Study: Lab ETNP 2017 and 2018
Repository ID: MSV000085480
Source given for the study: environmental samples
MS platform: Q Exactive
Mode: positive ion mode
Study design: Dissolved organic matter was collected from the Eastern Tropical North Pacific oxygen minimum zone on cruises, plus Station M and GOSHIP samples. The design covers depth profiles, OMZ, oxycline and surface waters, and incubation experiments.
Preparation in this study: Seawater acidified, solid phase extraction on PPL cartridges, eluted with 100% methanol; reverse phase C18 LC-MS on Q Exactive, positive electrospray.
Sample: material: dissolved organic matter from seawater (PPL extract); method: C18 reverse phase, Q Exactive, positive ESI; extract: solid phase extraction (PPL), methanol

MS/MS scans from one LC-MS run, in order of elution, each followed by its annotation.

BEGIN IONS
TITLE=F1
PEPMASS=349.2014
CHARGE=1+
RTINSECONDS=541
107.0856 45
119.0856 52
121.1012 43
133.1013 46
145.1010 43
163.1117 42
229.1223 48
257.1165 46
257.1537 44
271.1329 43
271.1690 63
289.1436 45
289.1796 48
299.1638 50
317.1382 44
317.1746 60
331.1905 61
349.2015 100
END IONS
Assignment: Ion formula C20H29O5+; adduct and structure open. (p = 1.00).
Peak assignments: 107.0856 = C8H11+; 119.0856 = C9H11+; 121.1012 = C9H13+; 133.1013 = C10H13+; 145.1010 = C11H13+; 163.1117 = C11H15O+; 229.1223 = C15H17O2+; 257.1537 = C17H21O2+ (loss of C3H8O3); 271.1329 = C17H19O3+ (loss of C3H10O2); 271.1690 = C18H23O2+ (loss of C2H6O3); 289.1436 = C17H21O4+ (loss of C3H8O); 289.1796 = C18H25O3+ (loss of C2H4O2); 299.1638 = C19H23O3+ (loss of CH6O2); 317.1746 = C19H25O4+ (loss of CH4O); 331.1905 = C20H27O4+ (loss of H2O); 349.2015 = C20H29O5+ (precursor)

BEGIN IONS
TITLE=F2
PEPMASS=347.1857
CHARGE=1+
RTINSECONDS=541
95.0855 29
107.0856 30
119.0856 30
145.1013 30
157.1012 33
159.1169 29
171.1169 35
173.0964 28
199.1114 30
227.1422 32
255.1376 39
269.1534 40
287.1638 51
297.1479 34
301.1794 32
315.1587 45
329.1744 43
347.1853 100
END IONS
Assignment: Ion formula C20H27O5+; adduct and structure open. (p = 1.00).
Peak assignments: 95.0855 = C7H11+; 107.0856 = C8H11+; 119.0856 = C9H11+; 145.1013 = C11H13+; 157.1012 = C12H13+; 159.1169 = C12H15+; 171.1169 = C13H15+; 173.0964 = C12H13O+; 199.1114 = C14H15O+; 227.1422 = C16H19O+; 255.1376 = C17H19O2+ (loss of C3H8O3); 269.1534 = C18H21O2+ (loss of C2H6O3); 287.1638 = C18H23O3+ (loss of C2H4O2); 297.1479 = C19H21O3+ (loss of CH6O2); 301.1794 = C19H25O3+ (loss of CH2O2); 315.1587 = C19H23O4+ (loss of CH4O); 329.1744 = C20H25O4+ (loss of H2O); 347.1853 = C20H27O5+ (precursor)

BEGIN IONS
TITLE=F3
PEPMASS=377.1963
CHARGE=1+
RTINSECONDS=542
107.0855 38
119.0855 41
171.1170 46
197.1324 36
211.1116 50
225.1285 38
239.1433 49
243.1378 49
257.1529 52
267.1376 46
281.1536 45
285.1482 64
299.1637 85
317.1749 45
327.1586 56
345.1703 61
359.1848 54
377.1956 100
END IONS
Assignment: Ion formula C21H29O6+; adduct and structure open. Class: Prenol lipids. (p = 1.00).
Peak assignments: 107.0855 = C8H11+; 119.0855 = C9H11+; 171.1170 = C13H15+; 197.1324 = C15H17+; 211.1116 = C15H15O+; 239.1433 = C17H19O+; 243.1378 = C16H19O2+; 257.1529 = C17H21O2+; 267.1376 = C18H19O2+; 281.1536 = C19H21O2+ (loss of C2H8O4); 285.1482 = C18H21O3+ (loss of C3H8O3); 299.1637 = C19H23O3+ (loss of C2H6O3); 317.1749 = C19H25O4+ (loss of C2H4O2); 327.1586 = C20H23O4+ (loss of CH6O2); 345.1703 = C20H25O5+ (loss of CH4O); 359.1848 = C21H27O5+ (loss of H2O); 377.1956 = C21H29O6+ (precursor)

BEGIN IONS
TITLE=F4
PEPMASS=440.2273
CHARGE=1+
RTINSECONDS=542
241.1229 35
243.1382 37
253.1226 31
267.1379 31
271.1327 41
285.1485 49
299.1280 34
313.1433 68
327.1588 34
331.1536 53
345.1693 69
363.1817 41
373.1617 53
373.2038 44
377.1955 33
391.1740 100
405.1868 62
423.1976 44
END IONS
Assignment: Likely formula C22H30O8 ([M+NH4]+, ion C22H34NO8+). (p = 0.96).
Peak assignments: 241.1229 = C16H17O2+; 243.1382 = C16H19O2+; 313.1433 = C19H21O4+; 327.1588 = C20H23O4+; 331.1536 = C19H23O5+; 345.1693 = C20H25O5+ (loss of C2H9NO3); 363.1817 = C20H27O6+ (loss of C2H7NO2); 377.1955 = C21H29O6+ (loss of CH5NO2); 391.1740 = C21H27O7+ (loss of CH7NO)

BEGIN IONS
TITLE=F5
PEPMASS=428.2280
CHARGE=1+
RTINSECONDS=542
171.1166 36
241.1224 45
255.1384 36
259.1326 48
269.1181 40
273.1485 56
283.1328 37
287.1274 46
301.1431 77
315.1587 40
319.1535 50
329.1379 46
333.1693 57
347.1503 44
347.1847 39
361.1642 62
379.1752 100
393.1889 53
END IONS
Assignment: Likely formula C21H30O8 ([M+NH4]+, ion C21H34NO8+). (p = 0.93).
Peak assignments: 171.1166 = C13H15+; 283.1328 = C18H19O3+; 301.1431 = C18H21O4+; 315.1587 = C19H23O4+; 319.1535 = C18H23O5+; 329.1379 = C19H21O5+ (loss of C2H13NO3); 333.1693 = C19H25O5+ (loss of C2H9NO3); 347.1503 = C19H23O6+ (loss of C2H11NO2); 347.1847 = C20H27O5+ (loss of CH7NO3); 361.1642 = C20H25O6+ (loss of CH9NO2); 379.1752 = C20H27O7+ (loss of CH7NO)

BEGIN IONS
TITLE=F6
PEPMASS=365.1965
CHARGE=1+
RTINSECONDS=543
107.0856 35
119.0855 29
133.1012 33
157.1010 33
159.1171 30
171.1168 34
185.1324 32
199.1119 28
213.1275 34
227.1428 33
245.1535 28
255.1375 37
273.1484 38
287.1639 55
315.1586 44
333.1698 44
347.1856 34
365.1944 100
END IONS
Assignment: Ion formula C20H29O6+; adduct and structure open. (p = 1.00).
Peak assignments: 107.0856 = C8H11+; 119.0855 = C9H11+; 133.1012 = C10H13+; 157.1010 = C12H13+; 159.1171 = C12H15+; 171.1168 = C13H15+; 185.1324 = C14H17+; 199.1119 = C14H15O+; 213.1275 = C15H17O+; 227.1428 = C16H19O+; 245.1535 = C16H21O2+; 255.1375 = C17H19O2+; 273.1484 = C17H21O3+ (loss of C3H8O3); 287.1639 = C18H23O3+ (loss of C2H6O3); 315.1586 = C19H23O4+ (loss of CH6O2); 333.1698 = C19H25O5+ (loss of CH4O); 347.1856 = C20H27O5+ (loss of H2O); 365.1944 = C20H29O6+ (precursor)

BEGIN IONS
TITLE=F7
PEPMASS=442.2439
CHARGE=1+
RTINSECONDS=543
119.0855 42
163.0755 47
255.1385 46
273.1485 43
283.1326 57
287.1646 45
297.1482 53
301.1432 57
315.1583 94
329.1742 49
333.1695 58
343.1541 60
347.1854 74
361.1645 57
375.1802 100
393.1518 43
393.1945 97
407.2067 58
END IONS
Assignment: Likely formula C22H32O8 ([M+NH4]+, ion C22H36NO8+). (p = 0.96).
Peak assignments: 119.0855 = C9H11+; 163.0755 = C10H11O2+; 297.1482 = C19H21O3+; 315.1583 = C19H23O4+; 329.1742 = C20H25O4+; 333.1695 = C19H25O5+; 343.1541 = C20H23O5+ (loss of C2H13NO3); 347.1854 = C20H27O5+ (loss of C2H9NO3); 361.1645 = C20H25O6+ (loss of C2H11NO2); 375.1802 = C21H27O6+ (loss of CH9NO2); 407.2067 = C22H31O7+ (loss of H2O + NH3)

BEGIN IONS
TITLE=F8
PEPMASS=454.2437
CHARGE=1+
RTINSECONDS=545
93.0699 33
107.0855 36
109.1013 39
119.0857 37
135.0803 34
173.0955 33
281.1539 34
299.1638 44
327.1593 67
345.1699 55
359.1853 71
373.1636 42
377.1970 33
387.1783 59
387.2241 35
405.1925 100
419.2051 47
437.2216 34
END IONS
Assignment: Ion formula C23H36NO8+; adduct and structure open. (p = 1.00).
Peak assignments: 93.0699 = C7H9+; 107.0855 = C8H11+; 109.1013 = C8H13+; 119.0857 = C9H11+; 135.0803 = C9H11O+; 173.0955 = C12H13O+; 327.1593 = C20H23O4+; 345.1699 = C20H25O5+; 359.1853 = C21H27O5+ (loss of C2H9NO3); 373.1636 = C21H25O6+ (loss of C2H11NO2); 377.1970 = C21H29O6+ (loss of C2H7NO2); 387.2241 = C19H33NO7+•; 405.1925 = C22H29O7+ (loss of CH7NO); 419.2051 = C23H31O7+ (loss of H2O + NH3)

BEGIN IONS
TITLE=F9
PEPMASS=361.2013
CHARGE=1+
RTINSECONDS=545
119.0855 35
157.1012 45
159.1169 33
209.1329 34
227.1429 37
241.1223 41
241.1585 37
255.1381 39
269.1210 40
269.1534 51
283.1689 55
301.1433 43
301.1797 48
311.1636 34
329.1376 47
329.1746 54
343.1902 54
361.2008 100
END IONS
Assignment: Ion formula C21H29O5+; adduct and structure open. (p = 0.99).
Peak assignments: 119.0855 = C9H11+; 157.1012 = C12H13+; 159.1169 = C12H15+; 209.1329 = C16H17+; 227.1429 = C16H19O+; 241.1223 = C16H17O2+; 241.1585 = C17H21O+; 255.1381 = C17H19O2+; 269.1534 = C18H21O2+ (loss of C3H8O3); 283.1689 = C19H23O2+ (loss of C2H6O3); 301.1433 = C18H21O4+ (loss of C3H8O); 301.1797 = C19H25O3+ (loss of C2H4O2); 311.1636 = C20H23O3+ (loss of CH6O2); 329.1746 = C20H25O4+ (loss of CH4O); 343.1902 = C21H27O4+ (loss of H2O); 361.2008 = C21H29O5+ (precursor)

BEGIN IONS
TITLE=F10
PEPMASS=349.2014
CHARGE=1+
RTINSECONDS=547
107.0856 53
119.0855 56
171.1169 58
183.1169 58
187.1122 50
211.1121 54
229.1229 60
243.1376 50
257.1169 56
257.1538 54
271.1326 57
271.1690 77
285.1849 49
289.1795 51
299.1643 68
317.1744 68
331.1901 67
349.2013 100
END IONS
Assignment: Ion formula C20H29O5+; adduct and structure open. (p = 1.00).
Peak assignments: 107.0856 = C8H11+; 119.0855 = C9H11+; 171.1169 = C13H15+; 183.1169 = C14H15+; 187.1122 = C13H15O+; 229.1229 = C15H17O2+; 243.1376 = C16H19O2+; 257.1538 = C17H21O2+ (loss of C3H8O3); 271.1326 = C17H19O3+ (loss of C3H10O2); 271.1690 = C18H23O2+ (loss of C2H6O3); 285.1849 = C19H25O2+ (loss of CH2O2 + H2O); 289.1795 = C18H25O3+ (loss of C2H4O2); 299.1643 = C19H23O3+ (loss of CH6O2); 317.1744 = C19H25O4+ (loss of CH4O); 331.1901 = C20H27O4+ (loss of H2O); 349.2013 = C20H29O5+ (precursor)

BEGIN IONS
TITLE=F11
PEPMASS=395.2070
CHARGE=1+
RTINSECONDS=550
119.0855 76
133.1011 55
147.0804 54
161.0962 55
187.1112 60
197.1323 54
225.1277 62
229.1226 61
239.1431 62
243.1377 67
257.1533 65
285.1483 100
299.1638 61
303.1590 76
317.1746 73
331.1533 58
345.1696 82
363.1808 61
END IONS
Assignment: Likely formula C21H30O7 ([M+H]+, ion C21H31O7+). (p = 0.82).
Peak assignments: 119.0855 = C9H11+; 133.1011 = C10H13+; 147.0804 = C10H11O+; 161.0962 = C11H13O+; 187.1112 = C13H15O+; 197.1323 = C15H17+; 229.1226 = C15H17O2+; 243.1377 = C16H19O2+; 257.1533 = C17H21O2+; 285.1483 = C18H21O3+; 299.1638 = C19H23O3+ (loss of C2H8O4); 303.1590 = C18H23O4+ (loss of C3H8O3); 317.1746 = C19H25O4+ (loss of C2H6O3); 331.1533 = C19H23O5+ (loss of C2H8O2); 345.1696 = C20H25O5+ (loss of CH6O2); 363.1808 = C20H27O6+ (loss of CH4O)

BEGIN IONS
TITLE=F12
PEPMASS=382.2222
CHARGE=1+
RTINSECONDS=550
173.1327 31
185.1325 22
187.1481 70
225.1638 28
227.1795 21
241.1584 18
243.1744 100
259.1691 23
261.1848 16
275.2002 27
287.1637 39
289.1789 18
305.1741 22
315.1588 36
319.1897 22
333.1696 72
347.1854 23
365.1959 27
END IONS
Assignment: Likely formula C20H28O6 ([M+NH4]+, ion C20H32NO6+). (p = 0.99).
Peak assignments: 173.1327 = C13H17+; 185.1325 = C14H17+; 187.1481 = C14H19+; 225.1638 = C17H21+; 227.1795 = C17H23+; 241.1584 = C17H21O+; 243.1744 = C17H23O+; 259.1691 = C17H23O2+; 261.1848 = C17H25O2+; 275.2002 = C18H27O2+; 287.1637 = C18H23O3+ (loss of C2H9NO3); 289.1789 = C18H25O3+ (loss of C2H7NO3); 305.1741 = C18H25O4+ (loss of C2H7NO2); 315.1588 = C19H23O4+ (loss of CH9NO2); 319.1897 = C19H27O4+ (loss of CH5NO2); 333.1696 = C19H25O5+ (loss of CH7NO); 347.1854 = C20H27O5+ (loss of H2O + NH3); 365.1959 = C20H29O6+ (loss of NH3)

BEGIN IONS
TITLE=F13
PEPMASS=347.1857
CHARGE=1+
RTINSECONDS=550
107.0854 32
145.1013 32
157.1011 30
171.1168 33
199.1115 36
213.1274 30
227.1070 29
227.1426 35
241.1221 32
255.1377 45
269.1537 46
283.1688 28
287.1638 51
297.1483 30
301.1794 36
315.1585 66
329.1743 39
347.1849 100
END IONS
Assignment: Ion formula C20H27O5+; adduct and structure open. (p = 1.00).
Peak assignments: 107.0854 = C8H11+; 145.1013 = C11H13+; 157.1011 = C12H13+; 171.1168 = C13H15+; 199.1115 = C14H15O+; 213.1274 = C15H17O+; 227.1070 = C15H15O2+; 227.1426 = C16H19O+; 241.1221 = C16H17O2+; 255.1377 = C17H19O2+ (loss of C3H8O3); 269.1537 = C18H21O2+ (loss of C2H6O3); 283.1688 = C19H23O2+ (loss of CH2O2 + H2O); 287.1638 = C18H23O3+ (loss of C2H4O2); 297.1483 = C19H21O3+ (loss of CH6O2); 301.1794 = C19H25O3+ (loss of CH2O2); 315.1585 = C19H23O4+ (loss of CH4O); 329.1743 = C20H25O4+ (loss of H2O); 347.1849 = C20H27O5+ (precursor)

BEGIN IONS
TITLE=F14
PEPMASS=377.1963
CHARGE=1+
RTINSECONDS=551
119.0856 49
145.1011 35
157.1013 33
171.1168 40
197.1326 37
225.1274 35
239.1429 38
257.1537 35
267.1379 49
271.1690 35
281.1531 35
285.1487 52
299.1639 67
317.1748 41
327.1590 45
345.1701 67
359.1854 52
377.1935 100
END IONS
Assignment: No annotation.

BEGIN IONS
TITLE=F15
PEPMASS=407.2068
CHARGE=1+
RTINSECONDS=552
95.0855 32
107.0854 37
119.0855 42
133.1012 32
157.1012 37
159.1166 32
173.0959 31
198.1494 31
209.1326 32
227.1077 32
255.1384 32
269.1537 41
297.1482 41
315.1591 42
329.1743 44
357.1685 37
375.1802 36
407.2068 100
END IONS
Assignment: Likely formula C22H30O7 ([M+H]+, ion C22H31O7+). (p = 0.95).
Peak assignments: 95.0855 = C7H11+; 107.0854 = C8H11+; 119.0855 = C9H11+; 133.1012 = C10H13+; 157.1012 = C12H13+; 159.1166 = C12H15+; 173.0959 = C12H13O+; 209.1326 = C16H17+; 255.1384 = C17H19O2+; 269.1537 = C18H21O2+; 297.1482 = C19H21O3+; 315.1591 = C19H23O4+ (loss of C3H8O3); 329.1743 = C20H25O4+ (loss of C2H6O3); 357.1685 = C21H25O5+ (loss of CH6O2); 375.1802 = C21H27O6+ (loss of CH4O); 407.2068 = C22H31O7+ (precursor)

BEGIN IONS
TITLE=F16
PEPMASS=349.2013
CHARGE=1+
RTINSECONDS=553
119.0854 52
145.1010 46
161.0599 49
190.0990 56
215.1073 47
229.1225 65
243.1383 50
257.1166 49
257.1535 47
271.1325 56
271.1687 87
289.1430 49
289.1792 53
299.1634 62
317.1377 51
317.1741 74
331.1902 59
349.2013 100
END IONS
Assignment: Ion formula C20H29O5+; adduct and structure open. (p = 1.00).
Peak assignments: 119.0854 = C9H11+; 145.1010 = C11H13+; 161.0599 = C10H9O2+; 190.0990 = C12H14O2+•; 215.1073 = C14H15O2+; 229.1225 = C15H17O2+; 243.1383 = C16H19O2+; 257.1535 = C17H21O2+ (loss of C3H8O3); 271.1325 = C17H19O3+ (loss of C3H10O2); 271.1687 = C18H23O2+ (loss of C2H6O3); 289.1430 = C17H21O4+ (loss of C3H8O); 289.1792 = C18H25O3+ (loss of C2H4O2); 299.1634 = C19H23O3+ (loss of CH6O2); 317.1741 = C19H25O4+ (loss of CH4O); 331.1902 = C20H27O4+ (loss of H2O); 349.2013 = C20H29O5+ (precursor)

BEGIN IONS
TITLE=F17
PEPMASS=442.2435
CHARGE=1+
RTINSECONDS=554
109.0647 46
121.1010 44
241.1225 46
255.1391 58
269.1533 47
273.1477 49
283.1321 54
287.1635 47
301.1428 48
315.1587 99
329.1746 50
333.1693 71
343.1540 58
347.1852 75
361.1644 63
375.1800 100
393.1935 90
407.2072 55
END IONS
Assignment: Likely formula C22H32O8 ([M+NH4]+, ion C22H36NO8+). (p = 0.95).
Peak assignments: 109.0647 = C7H9O+; 121.1010 = C9H13+; 241.1225 = C16H17O2+; 315.1587 = C19H23O4+; 329.1746 = C20H25O4+; 333.1693 = C19H25O5+; 343.1540 = C20H23O5+ (loss of C2H13NO3); 347.1852 = C20H27O5+ (loss of C2H9NO3); 361.1644 = C20H25O6+ (loss of C2H11NO2); 375.1800 = C21H27O6+ (loss of CH9NO2); 407.2072 = C22H31O7+ (loss of H2O + NH3)

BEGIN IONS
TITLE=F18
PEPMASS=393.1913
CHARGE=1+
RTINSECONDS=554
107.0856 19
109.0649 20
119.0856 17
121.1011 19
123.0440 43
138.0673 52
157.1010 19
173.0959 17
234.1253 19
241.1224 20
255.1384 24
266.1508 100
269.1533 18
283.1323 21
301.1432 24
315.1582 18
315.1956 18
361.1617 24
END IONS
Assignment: Ion formula C21H29O7+; adduct and structure open. (p = 0.97).
Peak assignments: 107.0856 = C8H11+; 109.0649 = C7H9O+; 119.0856 = C9H11+; 121.1011 = C9H13+; 123.0440 = C7H7O2+; 138.0673 = C8H10O2+•; 157.1010 = C12H13+; 173.0959 = C12H13O+; 234.1253 = C14H18O3+•; 241.1224 = C16H17O2+; 255.1384 = C17H19O2+; 266.1508 = C15H22O4+•; 269.1533 = C18H21O2+; 283.1323 = C18H19O3+; 301.1432 = C18H21O4+ (loss of C3H8O3); 315.1582 = C19H23O4+ (loss of C2H6O3); 315.1956 = C20H27O3+ (loss of CH2O4)

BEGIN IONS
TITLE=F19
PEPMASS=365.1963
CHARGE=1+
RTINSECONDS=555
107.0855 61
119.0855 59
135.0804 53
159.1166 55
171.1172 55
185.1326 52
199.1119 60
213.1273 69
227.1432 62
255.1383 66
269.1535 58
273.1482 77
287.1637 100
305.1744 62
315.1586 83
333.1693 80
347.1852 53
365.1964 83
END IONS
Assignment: Likely formula C20H28O6 ([M+H]+, ion C20H29O6+). (p = 0.86).
Peak assignments: 107.0855 = C8H11+; 119.0855 = C9H11+; 135.0804 = C9H11O+; 159.1166 = C12H15+; 171.1172 = C13H15+; 185.1326 = C14H17+; 199.1119 = C14H15O+; 213.1273 = C15H17O+; 227.1432 = C16H19O+; 255.1383 = C17H19O2+; 269.1535 = C18H21O2+ (loss of C2H8O4); 273.1482 = C17H21O3+ (loss of C3H8O3); 287.1637 = C18H23O3+ (loss of C2H6O3); 305.1744 = C18H25O4+ (loss of C2H4O2); 315.1586 = C19H23O4+ (loss of CH6O2); 333.1693 = C19H25O5+ (loss of CH4O); 347.1852 = C20H27O5+ (loss of H2O); 365.1964 = C20H29O6+ (precursor)

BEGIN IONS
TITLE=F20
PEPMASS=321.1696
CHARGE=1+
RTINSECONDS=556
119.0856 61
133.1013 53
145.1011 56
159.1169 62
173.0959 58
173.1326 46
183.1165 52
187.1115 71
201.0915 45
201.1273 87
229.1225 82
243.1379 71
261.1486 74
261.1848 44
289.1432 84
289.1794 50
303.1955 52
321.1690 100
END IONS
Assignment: Likely formula C18H24O5 ([M+H]+, ion C18H25O5+). (p = 0.85).
Peak assignments: 119.0856 = C9H11+; 133.1013 = C10H13+; 145.1011 = C11H13+; 159.1169 = C12H15+; 173.0959 = C12H13O+; 173.1326 = C13H17+; 183.1165 = C14H15+; 187.1115 = C13H15O+; 201.0915 = C13H13O2+; 201.1273 = C14H17O+; 229.1225 = C15H17O2+ (loss of C3H8O3); 243.1379 = C16H19O2+ (loss of C2H6O3); 261.1486 = C16H21O3+ (loss of C2H4O2); 289.1432 = C17H21O4+ (loss of CH4O); 321.1690 = C18H25O5+ (precursor)

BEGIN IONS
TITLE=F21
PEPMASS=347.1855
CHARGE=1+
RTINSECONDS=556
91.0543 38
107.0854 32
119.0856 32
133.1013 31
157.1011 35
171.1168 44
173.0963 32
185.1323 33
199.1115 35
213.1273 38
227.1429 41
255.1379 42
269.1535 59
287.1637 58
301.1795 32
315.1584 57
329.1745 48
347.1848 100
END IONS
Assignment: Ion formula C20H27O5+; adduct and structure open. (p = 1.00).
Peak assignments: 91.0543 = C7H7+; 107.0854 = C8H11+; 119.0856 = C9H11+; 133.1013 = C10H13+; 157.1011 = C12H13+; 171.1168 = C13H15+; 173.0963 = C12H13O+; 185.1323 = C14H17+; 199.1115 = C14H15O+; 213.1273 = C15H17O+; 227.1429 = C16H19O+; 255.1379 = C17H19O2+ (loss of C3H8O3); 269.1535 = C18H21O2+ (loss of C2H6O3); 287.1637 = C18H23O3+ (loss of C2H4O2); 301.1795 = C19H25O3+ (loss of CH2O2); 315.1584 = C19H23O4+ (loss of CH4O); 329.1745 = C20H25O4+ (loss of H2O); 347.1848 = C20H27O5+ (precursor)

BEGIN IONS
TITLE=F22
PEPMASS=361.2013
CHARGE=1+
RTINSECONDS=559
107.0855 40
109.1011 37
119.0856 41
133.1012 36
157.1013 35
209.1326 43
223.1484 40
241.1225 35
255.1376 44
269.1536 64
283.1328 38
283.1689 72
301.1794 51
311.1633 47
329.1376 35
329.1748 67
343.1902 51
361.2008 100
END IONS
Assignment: Ion formula C21H29O5+; adduct and structure open. (p = 1.00).
Peak assignments: 107.0855 = C8H11+; 109.1011 = C8H13+; 119.0856 = C9H11+; 133.1012 = C10H13+; 157.1013 = C12H13+; 209.1326 = C16H17+; 223.1484 = C17H19+; 241.1225 = C16H17O2+; 255.1376 = C17H19O2+; 269.1536 = C18H21O2+ (loss of C3H8O3); 283.1328 = C18H19O3+ (loss of C3H10O2); 283.1689 = C19H23O2+ (loss of C2H6O3); 301.1794 = C19H25O3+ (loss of C2H4O2); 311.1633 = C20H23O3+ (loss of CH6O2); 329.1748 = C20H25O4+ (loss of CH4O); 343.1902 = C21H27O4+ (loss of H2O); 361.2008 = C21H29O5+ (precursor)

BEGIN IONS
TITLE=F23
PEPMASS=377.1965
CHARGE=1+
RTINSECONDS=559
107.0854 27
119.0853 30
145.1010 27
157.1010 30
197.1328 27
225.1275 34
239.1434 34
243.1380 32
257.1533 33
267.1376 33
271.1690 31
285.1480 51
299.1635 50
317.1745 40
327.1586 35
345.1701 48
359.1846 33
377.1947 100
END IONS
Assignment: Ion formula C21H29O6+; adduct and structure open. Class: Prenol lipids. (p = 1.00).
Peak assignments: 107.0854 = C8H11+; 119.0853 = C9H11+; 145.1010 = C11H13+; 157.1010 = C12H13+; 197.1328 = C15H17+; 225.1275 = C16H17O+; 239.1434 = C17H19O+; 243.1380 = C16H19O2+; 257.1533 = C17H21O2+; 267.1376 = C18H19O2+; 271.1690 = C18H23O2+; 285.1480 = C18H21O3+ (loss of C3H8O3); 299.1635 = C19H23O3+ (loss of C2H6O3); 317.1745 = C19H25O4+ (loss of C2H4O2); 327.1586 = C20H23O4+ (loss of CH6O2); 345.1701 = C20H25O5+ (loss of CH4O); 359.1846 = C21H27O5+ (loss of H2O); 377.1947 = C21H29O6+ (precursor)

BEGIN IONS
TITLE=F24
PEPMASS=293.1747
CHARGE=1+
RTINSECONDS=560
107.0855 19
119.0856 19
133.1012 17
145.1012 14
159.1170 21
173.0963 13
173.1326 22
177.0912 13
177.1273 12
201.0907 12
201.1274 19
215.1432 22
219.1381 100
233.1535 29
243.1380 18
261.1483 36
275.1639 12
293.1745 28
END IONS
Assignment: Ion formula C17H25O4+; adduct and structure open. (p = 1.00).
Peak assignments: 107.0855 = C8H11+; 119.0856 = C9H11+; 133.1012 = C10H13+; 145.1012 = C11H13+; 159.1170 = C12H15+; 173.0963 = C12H13O+; 173.1326 = C13H17+; 177.0912 = C11H13O2+; 177.1273 = C12H17O+; 201.1274 = C14H17O+ (loss of C3H8O3); 215.1432 = C15H19O+ (loss of C2H6O3); 219.1381 = C14H19O2+ (loss of C3H6O2); 233.1535 = C15H21O2+ (loss of C2H4O2); 243.1380 = C16H19O2+ (loss of CH6O2); 261.1483 = C16H21O3+ (loss of CH4O); 275.1639 = C17H23O3+ (loss of H2O); 293.1745 = C17H25O4+ (precursor)

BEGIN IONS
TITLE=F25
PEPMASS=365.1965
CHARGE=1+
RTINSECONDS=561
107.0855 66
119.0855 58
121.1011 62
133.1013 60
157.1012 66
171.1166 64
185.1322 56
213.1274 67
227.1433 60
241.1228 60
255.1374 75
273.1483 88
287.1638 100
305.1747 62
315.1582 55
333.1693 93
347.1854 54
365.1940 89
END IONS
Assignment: Likely formula C20H28O6 ([M+H]+, ion C20H29O6+). (p = 0.85).
Peak assignments: 107.0855 = C8H11+; 119.0855 = C9H11+; 121.1011 = C9H13+; 133.1013 = C10H13+; 157.1012 = C12H13+; 171.1166 = C13H15+; 185.1322 = C14H17+; 213.1274 = C15H17O+; 227.1433 = C16H19O+; 255.1374 = C17H19O2+; 273.1483 = C17H21O3+ (loss of C3H8O3); 287.1638 = C18H23O3+ (loss of C2H6O3); 305.1747 = C18H25O4+ (loss of C2H4O2); 315.1582 = C19H23O4+ (loss of CH6O2); 333.1693 = C19H25O5+ (loss of CH4O); 347.1854 = C20H27O5+ (loss of H2O); 365.1940 = C20H29O6+ (precursor)

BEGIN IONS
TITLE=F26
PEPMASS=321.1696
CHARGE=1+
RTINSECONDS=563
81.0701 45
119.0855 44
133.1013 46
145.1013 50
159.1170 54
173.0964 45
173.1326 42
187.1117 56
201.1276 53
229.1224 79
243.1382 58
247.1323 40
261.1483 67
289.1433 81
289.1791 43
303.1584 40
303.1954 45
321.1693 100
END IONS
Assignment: Likely formula C18H24O5 ([M+H]+, ion C18H25O5+). (p = 0.86).
Peak assignments: 81.0701 = C6H9+; 119.0855 = C9H11+; 133.1013 = C10H13+; 145.1013 = C11H13+; 159.1170 = C12H15+; 173.0964 = C12H13O+; 173.1326 = C13H17+; 187.1117 = C13H15O+; 201.1276 = C14H17O+; 229.1224 = C15H17O2+ (loss of C3H8O3); 243.1382 = C16H19O2+ (loss of C2H6O3); 247.1323 = C15H19O3+ (loss of C3H6O2); 261.1483 = C16H21O3+ (loss of C2H4O2); 289.1433 = C17H21O4+ (loss of CH4O); 303.1584 = C18H23O4+ (loss of H2O); 321.1693 = C18H25O5+ (precursor)

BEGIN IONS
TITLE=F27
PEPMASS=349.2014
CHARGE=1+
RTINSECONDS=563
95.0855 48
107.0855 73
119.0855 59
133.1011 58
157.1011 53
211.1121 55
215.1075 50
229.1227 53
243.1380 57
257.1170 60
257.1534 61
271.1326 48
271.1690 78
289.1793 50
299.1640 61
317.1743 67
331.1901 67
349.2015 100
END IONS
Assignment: Ion formula C20H29O5+; adduct and structure open. (p = 1.00).
Peak assignments: 95.0855 = C7H11+; 107.0855 = C8H11+; 119.0855 = C9H11+; 133.1011 = C10H13+; 157.1011 = C12H13+; 215.1075 = C14H15O2+; 229.1227 = C15H17O2+; 243.1380 = C16H19O2+; 257.1534 = C17H21O2+ (loss of C3H8O3); 271.1326 = C17H19O3+ (loss of C3H10O2); 271.1690 = C18H23O2+ (loss of C2H6O3); 289.1793 = C18H25O3+ (loss of C2H4O2); 299.1640 = C19H23O3+ (loss of CH6O2); 317.1743 = C19H25O4+ (loss of CH4O); 331.1901 = C20H27O4+ (loss of H2O); 349.2015 = C20H29O5+ (precursor)

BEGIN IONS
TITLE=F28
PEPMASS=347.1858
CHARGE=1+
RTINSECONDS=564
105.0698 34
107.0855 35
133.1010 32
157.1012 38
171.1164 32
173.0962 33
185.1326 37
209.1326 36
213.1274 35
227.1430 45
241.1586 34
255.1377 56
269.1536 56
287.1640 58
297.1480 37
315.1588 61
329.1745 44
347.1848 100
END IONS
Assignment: Ion formula C20H27O5+; adduct and structure open. (p = 1.00).
Peak assignments: 105.0698 = C8H9+; 107.0855 = C8H11+; 133.1010 = C10H13+; 157.1012 = C12H13+; 171.1164 = C13H15+; 173.0962 = C12H13O+; 185.1326 = C14H17+; 209.1326 = C16H17+; 213.1274 = C15H17O+; 227.1430 = C16H19O+; 241.1586 = C17H21O+; 255.1377 = C17H19O2+ (loss of C3H8O3); 269.1536 = C18H21O2+ (loss of C2H6O3); 287.1640 = C18H23O3+ (loss of C2H4O2); 297.1480 = C19H21O3+ (loss of CH6O2); 315.1588 = C19H23O4+ (loss of CH4O); 329.1745 = C20H25O4+ (loss of H2O); 347.1848 = C20H27O5+ (precursor)

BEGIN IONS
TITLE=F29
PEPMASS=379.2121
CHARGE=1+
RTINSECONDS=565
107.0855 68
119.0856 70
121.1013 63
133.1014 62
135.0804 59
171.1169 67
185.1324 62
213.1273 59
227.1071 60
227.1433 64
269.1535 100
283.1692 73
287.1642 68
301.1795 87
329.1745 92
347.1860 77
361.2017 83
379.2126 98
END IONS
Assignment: Ion formula C21H31O6+; adduct and structure open. (p = 1.00).
Peak assignments: 107.0855 = C8H11+; 119.0856 = C9H11+; 121.1013 = C9H13+; 133.1014 = C10H13+; 135.0804 = C9H11O+; 171.1169 = C13H15+; 185.1324 = C14H17+; 213.1273 = C15H17O+; 227.1433 = C16H19O+; 269.1535 = C18H21O2+; 283.1692 = C19H23O2+ (loss of C2H8O4); 287.1642 = C18H23O3+ (loss of C3H8O3); 301.1795 = C19H25O3+ (loss of C2H6O3); 329.1745 = C20H25O4+ (loss of CH6O2); 347.1860 = C20H27O5+ (loss of CH4O); 361.2017 = C21H29O5+ (loss of H2O); 379.2126 = C21H31O6+ (precursor)
